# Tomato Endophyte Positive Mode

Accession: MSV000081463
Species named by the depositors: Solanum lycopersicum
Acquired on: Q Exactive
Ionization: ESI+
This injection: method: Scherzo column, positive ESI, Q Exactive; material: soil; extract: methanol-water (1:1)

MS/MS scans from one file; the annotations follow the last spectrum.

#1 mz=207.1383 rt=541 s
(91.0543, 35) (C7H7+ (C6H12O2 lost))
(95.0856, 95) (C7H11+ (C6H8O2 lost))
(105.0700, 16) (C8H9+ (C5H10O2 lost))
(107.0856, 19) (C8H11+ (C5H8O2 lost))
(119.0493, 44) (C8H7O+ (C5H12O lost))
(119.0857, 24) (C9H11+ (C4H8O2 lost))
(121.1013, 15) (C9H13+ (C4H6O2 lost))
(123.0806, 48) (C8H11O+ (C5H8O lost))
(147.0442, 40)
(149.0963, 100) (C10H13O+ (C3H6O lost))
(161.1327, 20) (C12H17+ (CH2O2 lost))
(175.0392, 38)
(189.1276, 29) (C13H17O+ (H2O lost))
(207.1382, 56) (C13H19O2+ (precursor))
#2 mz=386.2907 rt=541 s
(70.0655, 7) (C4H8N+)
(81.0701, 6) (C6H9+)
(84.0447, 5) (C4H6NO+)
(180.1385, 6) (C11H18NO+)
(198.1491, 65) (C11H20NO2+ (C10H20O3 lost))
(216.1600, 8) (C11H22NO3+ (C10H18O2 lost))
(226.1806, 6) (C13H24NO2+ (C8H16O3 lost))
(244.1910, 100) (C13H26NO3+ (C8H14O2 lost))
(368.2802, 19) (C21H38NO4+ (H2O lost))
(386.2913, 7) (C21H40NO5+ (precursor))
#3 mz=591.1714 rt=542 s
(71.0495, 36) (C4H7O+)
(85.0286, 44) (C4H5O2+)
(301.0703, 13) (C16H13O6+)
(313.0703, 100) (C17H13O6+)
(327.0858, 13) (C18H15O6+)
(337.0707, 14) (C19H13O6+)
(339.0867, 17) (C19H15O6+)
(343.0818, 36) (C18H15O7+)
(353.1031, 18) (C20H17O6+)
(381.0976, 26) (C21H17O7+)
(383.0768, 14) (C20H15O8+)
(409.0924, 62) (C22H17O8+ (C6H14O6 lost))
(427.1031, 91) (C22H19O9+ (C6H12O5 lost))
(445.1137, 49) (C22H21O10+ (C6H10O4 lost))
#4 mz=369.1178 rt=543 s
(81.0701, 9) (C6H9+)
(91.0543, 12) (C7H7+)
(117.0336, 6) (C8H5O+)
(119.0493, 25) (C8H7O+)
(127.0391, 6) (C6H7O3+)
(145.0286, 22) (C9H5O2+)
(147.0443, 25) (C9H7O2+)
(175.0393, 54) (C10H7O3+ (C7H14O6 lost))
(177.0549, 43) (C10H9O3+ (C7H12O6 lost))
(198.1491, 13)
(199.1520, 4)
(207.0656, 100) (C11H11O4+ (C6H10O5 lost))
(216.1599, 7)
(244.1910, 8)
#5 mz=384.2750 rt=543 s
(72.0448, 4) (C3H6NO+)
(90.0551, 7) (C3H8NO2+)
(114.0915, 58) (C6H12NO+)
(132.1021, 100) (C6H14NO2+)
(268.1911, 5) (C15H26NO3+ (C6H12O2 lost))
(286.2012, 11) (C15H28NO4+ (C6H10O lost))
(384.2756, 4) (C21H38NO5+ (precursor))
#6 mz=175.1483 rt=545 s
(81.0702, 4) (C6H9+ (C7H10 lost))
(83.0858, 3) (C6H11+ (C7H8 lost))
(91.0543, 9) (C7H7+ (C6H12 lost))
(95.0857, 4) (C7H11+ (C6H8 lost))
(105.0701, 17) (C8H9+ (C5H10 lost))
(107.0856, 4) (C8H11+ (C5H8 lost))
(119.0857, 66) (C9H11+ (C4H8 lost))
(131.0858, 3) (C10H11+ (C3H8 lost))
(133.1013, 59) (C10H13+ (C3H6 lost))
(145.1013, 4) (C11H13+ (C2H6 lost))
(147.1170, 10) (C11H15+ (C2H4 lost))
(175.1484, 100) (C13H19+ (precursor))
#7 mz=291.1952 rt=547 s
(79.0545, 40) (C6H7+)
(81.0701, 66) (C6H9+)
(91.0543, 26) (C7H7+)
(93.0700, 34) (C7H9+ (C11H18O3 lost))
(95.0856, 37) (C7H11+ (C11H16O3 lost))
(105.0700, 30) (C8H9+ (C10H18O3 lost))
(107.0856, 33) (C8H11+ (C10H16O3 lost))
(119.0856, 44) (C9H11+ (C9H16O3 lost))
(121.0649, 25) (C8H9O+ (C10H18O2 lost))
(135.0806, 33) (C9H11O+ (C9H16O2 lost))
(145.1013, 27) (C11H13+ (C7H14O3 lost))
(147.0806, 27) (C10H11O+ (C8H16O2 lost))
(273.1847, 48) (C18H25O2+ (H2O lost))
(291.1950, 100) (C18H27O3+ (precursor))
#8 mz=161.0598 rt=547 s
(91.0544, 3) (C7H7+ (C3H2O2 lost))
(103.0542, 3) (C8H7+ (C2H2O2 lost))
(105.0700, 31) (C8H9+ (C2O2 lost))
(115.0543, 19) (C9H7+ (CH2O2 lost))
(119.0856, 4)
(133.0649, 70) (C9H9O+ (CO lost))
(133.1012, 3)
(161.0599, 100) (C10H9O2+ (precursor))

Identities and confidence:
1 (207.1383): The ion is C13H19O2+.
2 (386.2907): Ion C21H40NO5+, likely [M+H]+ of C21H39NO5; structure open. Confidence 0.95.
3 (591.1714): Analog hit: a known compound | CC1OC(c2c(O)cc3oc(-c4ccc(O)cc4)cc(=O)c3c2O)C(OC2OC(C)C(O)C(O)C2O)C(O)C1=O | [M+H]+ | delta +30.0106 | +CH2O. Likely C28H30O14, observed as [M+H]+. The scaffold is a hypothesis.
4 (369.1178): Ion C17H21O9+, likely [M+H]+ of C17H20O9; structure open.
Chance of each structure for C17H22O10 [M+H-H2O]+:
- 7% COc1cc(C=CC(=O)OCC(O)C(O)C(O)C(O)C=O)cc(OC)c1O
- 4% Sinapoylhexoside, COc1cc(C=CC(=O)OC2OC(CO)C(O)C(O)C2O)cc(OC)c1O
- 89% other
5 (384.2750): Ion C21H38NO5+, likely [M+H]+ of C21H37NO5; structure open. Confidence 0.73.
6 (175.1483): The ion is C13H19+. Confidence 1.00.
Chance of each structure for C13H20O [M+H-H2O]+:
- 12% 2,5,5-trimethyl-1,3,6,7-tetrahydronaphthalen-2-ol, CC1(O)CC=C2C(=CCCC2(C)C)C1
- 3% CC1=CC2=CC(O)CC(C)(C)C2CC1 (in silico)
- 85% other
7 (291.1952): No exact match. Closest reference: FA 18:2;O3 ([M+H-2H2O]+ 293.2111), shifted by -2.0157 (-H2). That gives C18H27O3+. The link is tentative.
8 (161.0598): The ion is C10H9O2+. Confidence 1.00.
